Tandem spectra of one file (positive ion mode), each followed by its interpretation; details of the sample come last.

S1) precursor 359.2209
{"peaks": {"69.0705": 5, "91.0532": [6, "C7H7+"], "93.0697": [10, "C7H9+"], "105.0706": [15, "C8H9+"], "107.0866": 6, "109.1013": 6, "119.0852": [13, "C9H11+"], "128.0625": [13, "C10H8+•"], "129.0700": [57, "C10H9+"], "130.0744": 7, "131.0861": [9, "C10H11+"], "142.0784": 9, "143.0854": [73, "C11H11+"], "144.0893": 6, "145.1009": [10, "C11H13+"], "147.0807": [12, "C10H11O+"], "147.1169": [8, "C11H15+"], "155.0849": [6, "C12H11+"], "156.0950": 7, "157.1013": [32, "C12H13+"], "160.0757": 14, "161.0966": [12, "C11H13O+"], "169.0998": 6, "170.1104": 10, "171.1148": 6, "183.1154": 6, "185.1324": [100, "C14H17+"], "186.1353": 17, "197.1332": [10, "C15H17+"], "199.1110": 9, "203.1435": [54, "C14H19O+"], "204.1472": 8, "245.1526": 17, "263.1717": 5, "281.1933": 12, "298.2195": 6}}
Identity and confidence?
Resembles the [M+H]+ spectrum of Tulipinolide (C=C1C(=O)OC2C=C(C)CCC=C(C)CC(OC(C)=O)C12, m/z 291.1591); the precursor differs by +C5H8. Likely C22H30O4, observed as [M+H]+. The scaffold is a hypothesis. Eluted at 8.2 min.

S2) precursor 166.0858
{"peaks": {"53.0387": [2, "C4H5+"], "56.0490": 1, "77.0380": 4, "79.0541": [3, "C6H7+ (piece *c1ccccc1)"], "84.0443": 29, "91.0540": [6, "C7H7+ benzyl/tropylium"], "93.0701": [4, "C7H9+ (piece *Cc1ccccc1)"], "95.0496": [2, "C6H7O+"], "102.0499": 1, "103.0542": [39, "C8H7+"], "104.0573": 3, "105.0441": 2, "107.0488": [3, "C7H7O+"], "120.0807": [100, "C8H10N+ phenylalanine immonium"], "121.0843": 6, "131.0516": 1}}
What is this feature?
[M+H]+, C9H11NO2, NC(Cc1ccccc1)C(=O)O, Phenylalanine [level 2]. Compound class: Organic acids and derivatives > Carboxylic acids and derivatives. Eluted at 1.0 min.

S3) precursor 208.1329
{"peaks": {"53.0379": 4, "58.0645": [8, "C3H8N+"], "59.0701": 2, "60.0815": [9, "C3H10N+"], "72.8753": 4, "77.0383": [7, "C6H5+"], "79.0542": [37, "C6H7+"], "80.0581": 2, "95.0492": 1, "103.0543": [100, "C8H7+"], "104.0586": 7, "104.8784": 2, "105.0462": 3, "105.0698": 4, "107.0489": [63, "C7H7O+"], "108.0497": 5, "116.9668": 2, "117.0637": 1, "121.0662": 2, "131.0491": [51, "C9H7O+"], "131.1003": 1, "132.0523": 8, "133.0914": 3, "144.9577": 2, "147.0633": 2, "149.0610": 15, "149.9423": 3, "150.0625": 2, "155.9775": 2, "164.1080": 2, "165.9840": 2, "167.0758": 2, "174.9849": 1, "178.1191": 2, "200.9349": 1, "208.1337": [71, "precursor"]}}
Which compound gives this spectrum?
Level 3: C12H17NO2 | [M+H]+ | Phenylalanine betaine or isomer | C[N+](C)(C)C(Cc1ccccc1)C(=O)[O-]. Belongs to Organic acids and derivatives > Carboxylic acids and derivatives. Eluted at 1.2 min.

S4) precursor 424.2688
{"peaks": {"81.0696": [32, "C6H9+"], "97.0653": [14, "C6H9O+"], "105.0717": 14, "107.0860": [17, "C8H11+"], "109.1016": [13, "C8H13+"], "117.0703": [14, "C9H9+"], "121.1034": 13, "131.0859": [20, "C10H11+"], "143.0840": 13, "145.1025": 20, "147.1164": [18, "C11H15+"], "157.1018": [14, "C12H13+"], "159.1165": [17, "C12H15+"], "171.1172": [16, "C13H15+"], "173.1331": [28, "C13H17+"], "183.1167": [13, "C14H15+"], "187.1136": 20, "189.0929": 16, "195.1180": 33, "196.1235": 15, "201.1273": [18, "C14H17O+"], "209.1363": 21, "231.1384": [32, "C15H19O2+"], "233.1541": [39, "C15H21O2+"], "251.1803": 72, "252.1908": 31, "255.1375": 15, "269.1919": 14, "279.1707": 29, "297.1857": [15, "C20H25O2+"], "311.2011": [100, "C21H27O2+"], "312.2045": 20, "371.2218": [18, "C23H31O4+"], "371.2344": 15, "389.2332": [34, "C23H33O5+"], "390.2378": 16}}
Best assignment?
C23H38NO6+; most likely C23H34O6 as [M+NH4]+. No structure assigned. Confidence 0.94. Eluted at 8.4 min.

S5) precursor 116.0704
{"peaks": {"48.9437": 4, "53.0024": [8, "C3HO+"], "53.0384": 4, "55.0535": [13, "C4H7+"], "56.0221": 4, "56.0495": [100, "C3H6N+"], "57.0555": 6, "58.0663": 37, "59.0482": [9, "C3H7O+"], "59.0735": 10, "60.0198": 8, "70.0659": [11, "C4H8N+"], "71.0486": [46, "C4H7O+"], "72.0176": 13, "72.9375": 9, "74.9297": 6, "82.0649": 9, "83.0638": 4, "84.0445": [81, "C4H6NO+"], "85.0396": 8, "85.0511": 6, "86.0512": 4, "88.0737": 8, "91.0611": 5, "97.0055": 8, "97.0873": 6, "99.0445": [56, "C5H7O2+"], "100.0458": 7, "108.9596": 60, "116.0691": 8}}
Best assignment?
C5H10NO2+; most likely C5H9NO2 as [M+H]+. No structure assigned. Confidence 0.94. Eluted at 1.4 min.
Possible structures for C5H9NO2 [M+H]+ (probability): 2-methoxy-3,4-dihydro-2H-pyrrol-5-ol, COC1CCC(O)=N1, p=0.05 | methyl (E)-4-aminobut-2-enoate, COC(=O)C=CCN, p=0.05 | other, p=0.90

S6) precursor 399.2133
{"peaks": {"105.0702": [2, "C8H9+"], "107.0492": [1, "C7H7O+"], "107.0862": [2, "C8H11+"], "109.0644": [1, "C7H9O+"], "109.1014": [2, "C8H13+"], "119.0853": [1, "C9H11+"], "136.0782": 1, "143.0859": [1, "C11H11+"], "145.1060": 1, "149.1310": 1, "169.1005": [2, "C13H13+"], "171.1166": [1, "C13H15+"], "173.0976": 1, "175.1099": [1, "C10H16NaO+"], "185.1330": [1, "C14H17+"], "196.1274": 1, "199.1109": [3, "C14H15O+"], "200.1194": [1, "C14H16O+•"], "217.1297": 1, "226.1591": 1, "281.1887": 1, "282.2198": 1, "299.1989": 1, "300.2283": 1, "308.2377": 2, "314.1358": 1, "317.2101": 1, "328.1467": 1, "339.1924": [2, "C20H28NaO3+"], "339.2115": 1, "340.1935": 1, "342.1805": [3, "C19H27NaO4+•"], "343.1837": 1, "352.2272": 2, "354.2421": 1, "399.2136": [100, "precursor"]}}
What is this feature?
The ion is C22H32NaO5+. Confidence 0.94. Eluted at 8.3 min.

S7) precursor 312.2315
{"peaks": {"92.9098": 2, "135.0852": 2, "144.0790": 2, "144.9632": 1, "145.0876": [5, "C10H11N+•"], "169.0945": 2, "170.0954": [7, "C12H12N+"], "171.1040": [6, "C12H13N+•"], "177.1169": 3, "182.0941": 2, "183.1033": 2, "184.1081": 2, "185.1299": 2, "194.1003": 4, "196.1114": [6, "C14H14N+"], "198.1301": 2, "208.1075": 2, "209.1179": 6, "209.1295": 4, "210.1266": [5, "C15H16N+"], "211.1351": 3, "212.1409": 3, "220.1163": 1, "222.1287": 4, "223.1345": 2, "224.1434": [25, "C16H18N+"], "225.1453": 5, "225.1644": [2, "C17H21+"], "256.1665": 3, "256.1756": 4, "256.1890": 2, "257.1733": 2, "280.2054": [32, "C20H26N+"], "281.2112": 7, "282.2220": [3, "C20H28N+"], "312.2307": [100, "precursor"]}}
What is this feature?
The ion is C21H30NO+. Confidence 0.94. Eluted at 8.1 min.

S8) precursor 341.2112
{"peaks": {"91.0538": [8, "C7H7+"], "93.0695": [18, "C7H9+"], "105.0702": [12, "C8H9+"], "107.0862": [15, "C8H11+"], "109.1000": 10, "119.0850": [14, "C9H11+"], "128.0620": [26, "C10H8+•"], "129.0695": [89, "C10H9+"], "130.0733": 9, "131.0854": [14, "C10H11+"], "135.1147": 13, "142.0805": 12, "143.0853": [100, "C11H11+"], "144.0884": 15, "147.0797": [13, "C10H11O+"], "155.0856": [16, "C12H11+"], "157.1012": [56, "C12H13+"], "158.1047": 7, "170.0936": 8, "170.1100": 28, "185.1318": [93, "C14H17+"], "186.1350": 15, "195.1075": 8, "195.1214": 9, "196.1141": 9, "197.1322": [10, "C15H17+"], "199.1110": [8, "C14H15O+"], "203.1418": 36, "210.1321": 8, "211.1431": 7, "224.1483": 19, "225.1529": 8, "280.2090": 62, "281.1907": [12, "C20H25O+"], "281.2084": 25, "299.2040": 8}}
Which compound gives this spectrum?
The ion is C22H29O3+. Confidence 0.93. Eluted at 8.2 min.

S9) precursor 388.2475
{"peaks": {"69.0697": [4, "C5H9+"], "91.0539": [4, "C7H7+"], "93.0702": [8, "C7H9+"], "105.0700": [7, "C8H9+"], "107.0862": [11, "C8H11+"], "109.1012": [10, "C8H13+"], "119.0858": [7, "C9H11+"], "132.0809": [11, "C9H10N+"], "143.0842": 7, "148.0762": [5, "C9H10NO+"], "157.1004": [4, "C12H13+"], "160.0753": [14, "C10H10NO+"], "173.0963": [18, "C12H13O+"], "184.1099": 6, "185.1304": 7, "186.0912": [6, "C12H12NO+"], "186.1264": 5, "188.1089": 7, "190.1245": 5, "199.1074": 5, "210.1268": [8, "C15H16N+"], "212.1448": 5, "214.1246": 9, "226.1219": [5, "C15H16NO+"], "228.1367": 8, "240.1377": [9, "C16H18NO+"], "254.1530": [4, "C17H20NO+"], "268.2072": [15, "C19H26N+"], "296.2006": [100, "C20H26NO+"], "297.2029": 25, "310.2194": 5, "314.2102": [8, "C20H28NO2+"], "328.2260": [18, "C21H30NO2+"], "356.2215": [48, "C22H30NO3+"], "357.2247": 11, "388.2479": [6, "precursor"]}}
What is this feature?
C23H34NO4+; most likely C23H33NO4 as [M+H]+. No structure assigned. Confidence 0.96. Eluted at 8.9 min.

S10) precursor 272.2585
{"peaks": {"57.0697": [9, "C4H9+"], "58.0641": 15, "77.0385": [4, "C6H5+"], "91.0551": [4, "C7H7+"], "98.9757": 2, "104.0703": [42, "C4H10NO2+"], "105.0412": 2, "107.0857": [5, "C8H11+"], "110.9759": 2, "117.0720": 5, "120.9790": 2, "129.0693": 3, "131.0849": 2, "134.9965": 3, "142.0820": 4, "145.0222": 2, "157.0986": 3, "163.1542": 2, "167.0968": 2, "170.9911": 1, "171.0137": 2, "183.1313": 1, "195.0930": 2, "201.0003": 2, "203.1893": 2, "223.0277": 2, "224.0590": 3, "227.1182": 2, "231.0102": 2, "236.1497": 2, "236.7586": 2, "238.2247": 5, "239.1463": 2, "243.0515": 2, "252.8151": 4, "272.2598": [100, "precursor"]}}
What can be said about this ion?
The ion is C16H34NO2+. Class: Carboxylic acids and derivatives. Confidence 0.97. Eluted at 8.6 min.
Possible structures (probability): 2-(Dodecyldimethylammonio)acetate, CCCCCCCCCCCC[N+](C)(C)CC(=O)[O-] as [M+H]+, p=0.23 | dodecyl 2-(dimethylamino)acetate, CCCCCCCCCCCCOC(=O)CN(C)C as [M+H]+, p=0.06 | Dodecyl methacrylate, C=C(C)C(=O)OCCCCCCCCCCCC as [M+NH4]+, p=0.04 | other, p=0.67

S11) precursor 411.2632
{"peaks": {"84.0444": 2, "85.0282": 4, "102.0553": 2, "130.0499": [25, "C5H8NO3+"], "131.0531": 1, "147.1041": 1, "226.1591": [9, "C16H20N+"], "227.1614": 1, "282.2216": [94, "C20H28N+"], "283.2248": 20, "284.2283": 1, "308.2372": 2, "322.2170": 2, "394.2376": [10, "C25H32NO3+"], "395.2415": 3, "411.2648": [100, "precursor"]}}
Annotation?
Formula only (level 4): ion C25H35N2O3+; adduct uncertain. Eluted at 8.0 min.

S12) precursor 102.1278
{"peaks": {"46.0660": [21, "C2H8N+"], "56.9642": 10, "57.0352": 8, "58.0653": [52, "C3H8N+"], "59.0682": 13, "59.9303": 6, "72.0429": 8, "74.0962": [13, "C4H12N+"], "82.0120": 4, "88.0223": 7, "92.9848": 4, "95.9539": 4, "97.0187": 5, "97.0697": 4, "100.0231": 7, "102.1280": [100, "precursor"]}}
Best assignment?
C6H16N+; most likely C6H15N as [M+H]+. No structure assigned. Class: Organonitrogen compounds. Confidence 0.93. Eluted at 7.4 min.
Possible structures for C6H15N [M+H]+ (probability): Triethylamine, CCN(CC)CC, p=0.39 | hexylamine, CCCCCCN, p=0.27 | N,N-dimethylbutylamine, CCCCN(C)C, p=0.04 | other, p=0.30

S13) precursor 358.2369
{"peaks": {"81.0684": 33, "93.0712": 44, "105.0685": 32, "107.0849": [43, "C8H11+"], "109.0668": 28, "109.1008": [59, "C8H13+"], "119.0866": 57, "127.0758": [26, "C7H11O2+"], "131.0851": [29, "C10H11+"], "143.0850": [26, "C11H11+"], "145.1007": [32, "C11H13+"], "147.0812": [38, "C10H11O+"], "157.1002": [26, "C12H13+"], "160.0754": [55, "C10H10NO+"], "169.0993": 31, "171.1169": [26, "C13H15+"], "181.0999": 28, "184.1177": 25, "185.1325": [44, "C14H17+"], "189.0912": [100, "C12H13O2+"], "197.1045": [38, "C10H15NO3+•"], "199.1171": 29, "201.0951": 29, "201.1266": [27, "C14H17O+"], "213.1276": [35, "C15H17O+"], "214.1208": 31, "215.1075": [48, "C14H15O2+"], "225.1276": [36, "C16H17O+"], "231.1383": [33, "C15H19O2+"], "243.1399": 55, "280.2062": [33, "C20H26N+"], "281.1911": [61, "C20H25O+"], "298.1985": 30, "298.2148": [93, "C20H28NO+"], "299.2009": [40, "C20H27O2+"], "316.2278": [25, "C20H30NO2+"]}}
What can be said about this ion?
The ion is C22H32NO3+. Confidence 0.90. Eluted at 8.8 min.

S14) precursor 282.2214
{"peaks": {"146.0974": 1, "147.1037": [9, "C10H13N+•"], "148.1088": 1, "157.0871": 1, "158.0965": [2, "C11H12N+"], "170.0959": [3, "C12H12N+"], "171.1031": 3, "172.1118": [11, "C12H14N+"], "173.1190": [4, "C12H15N+•"], "174.1257": 1, "182.0968": 1, "183.1039": 1, "184.1123": [3, "C13H14N+"], "185.1197": 1, "196.1125": [3, "C14H14N+"], "197.1191": 1, "198.1274": [9, "C14H16N+"], "199.1317": 1, "210.1271": [4, "C15H16N+"], "211.1351": [3, "C15H17N+•"], "212.1423": [4, "C15H18N+"], "213.1511": 1, "214.1590": 1, "224.1442": [3, "C16H18N+"], "225.1512": [2, "C16H19N+•"], "226.1586": [14, "C16H20N+"], "227.1630": 3, "238.1590": [1, "C17H20N+"], "252.1748": [2, "C18H22N+"], "282.2211": [100, "precursor"]}}
Identity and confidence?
The ion is C20H28N+. Confidence 1.00. Eluted at 8.2 min.

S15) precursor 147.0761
{"peaks": {"56.0496": [26, "C3H6N+"], "58.0649": 4, "59.0730": 1, "60.0804": 1, "84.0443": [100, "C4H6NO+"], "85.0281": [2, "C4H5O2+"], "85.0479": 3, "87.0440": 1, "102.0549": [5, "C4H8NO2+"], "130.0497": [11, "C5H8NO3+"]}}
What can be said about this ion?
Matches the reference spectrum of Glutamine. Formula C5H10N2O3, ion [M+H]+, structure N=C(O)CCC(N)C(=O)O. The spectrum does not separate it from Isoglutamine (N=C(O)C(N)CCC(=O)O). Belongs to Carboxylic acids and derivatives. Eluted at 0.7 min.

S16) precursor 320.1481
{"peaks": {"105.0706": 3, "144.0807": 3, "149.0627": 5, "155.0915": 4, "160.0771": 9, "169.0987": 2, "170.0607": 4, "170.0976": 3, "172.0753": 3, "178.0893": 3, "181.0912": 4, "184.0745": 11, "185.0836": 6, "186.0914": [7, "C12H12NO+"], "186.1273": 3, "186.1380": 2, "196.1107": 3, "197.1188": 2, "198.0951": 5, "199.0983": 4, "209.0863": 3, "212.1067": 3, "214.1238": [10, "C14H16NO+"], "215.1136": 3, "224.1060": [8, "C15H14NO+"], "227.0935": 4, "232.1329": [4, "C14H18NO2+"], "232.1414": 3, "242.0947": 3, "242.1172": [100, "C15H16NO2+"], "243.1206": 11, "260.1277": [23, "C15H18NO3+"], "261.1298": 6, "261.1436": 3, "302.1389": 3, "320.1523": [17, "precursor"]}}
Annotation?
C17H22NO5+; most likely C17H21NO5 as [M+H]+. No structure assigned. Confidence 0.93. Eluted at 5.7 min.

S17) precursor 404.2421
{"peaks": {"93.0701": [21, "C7H9+"], "105.0699": [83, "C8H9+"], "107.0854": [38, "C8H11+"], "109.1024": 21, "119.0852": [19, "C9H11+"], "121.0656": [25, "C8H9O+"], "131.0855": [23, "C10H11+"], "137.0620": 17, "148.0760": [58, "C9H10NO+"], "149.0840": [21, "C9H11NO+•"], "158.0965": [15, "C11H12N+"], "158.1021": 17, "164.0701": [27, "C9H10NO2+"], "169.1002": [16, "C13H13+"], "174.0928": 14, "176.0695": [26, "C10H10NO2+"], "186.0938": 15, "187.1504": 14, "197.1729": 20, "211.1067": 17, "214.1258": 22, "256.1280": 21, "256.1409": 17, "257.1465": 15, "284.1976": 52, "295.1696": [18, "C20H23O2+"], "312.1947": [52, "C20H26NO2+"], "326.2417": 16, "330.2082": [14, "C20H28NO3+"], "342.2377": 17, "342.2569": 15, "344.2188": 37, "372.2259": 41, "372.2517": 15, "402.2584": 17, "404.2434": [100, "precursor"]}}
What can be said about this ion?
The ion is C23H34NO5+. Confidence 0.93. Eluted at 8.7 min.
Possible structures for C23H33NO5 [M+H]+ (probability): CC(=O)OC1CCC2(C)C(=CC(=NO)C3C2CCC2(C)C(OC(C)=O)CCC32)C1, p=0.29 | CC(=O)OC1C=C2C(=NO)CC3C(CCC4(C)C(OC(C)=O)CCC34)C2(C)CC1, p=0.06 | CC(=O)OC1CCC2(C)C(=CC(=O)NC3C2CCC2(C)C3CCC23OCCO3)C1, p=0.04 | other, p=0.61

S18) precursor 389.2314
{"peaks": {"93.0701": [29, "C7H9+"], "95.0853": [42, "C7H11+"], "105.0701": [26, "C8H9+"], "107.0885": 34, "109.1017": [45, "C8H13+"], "119.0860": [39, "C9H11+"], "123.1217": 26, "125.0591": [29, "C7H9O2+"], "131.0848": [43, "C10H11+"], "143.0835": 57, "145.1020": [40, "C11H13+"], "147.0833": 28, "147.1172": [32, "C11H15+"], "157.1010": [49, "C12H13+"], "163.0748": [26, "C10H11O2+"], "169.1006": [37, "C13H13+"], "171.1168": [33, "C13H15+"], "173.1304": 29, "181.1004": [35, "C14H13+"], "182.1112": 29, "183.1178": [26, "C14H15+"], "189.0907": [35, "C12H13O2+"], "195.1181": 29, "197.1334": [41, "C15H17+"], "209.1278": 37, "213.1271": [26, "C15H17O+"], "224.1573": 36, "252.1824": 26, "255.1720": 32, "269.1895": [70, "C19H25O+"], "279.1765": 46, "297.1834": [100, "C20H25O2+"], "311.2027": 51, "315.1918": 25, "329.2076": 28, "339.1934": 26}}
Identity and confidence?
The ion is C23H33O5+. Confidence 0.94. Eluted at 8.3 min.

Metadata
Species: Dictyotales
Instrument: UHPLC-ESI-MS qTof
Preparation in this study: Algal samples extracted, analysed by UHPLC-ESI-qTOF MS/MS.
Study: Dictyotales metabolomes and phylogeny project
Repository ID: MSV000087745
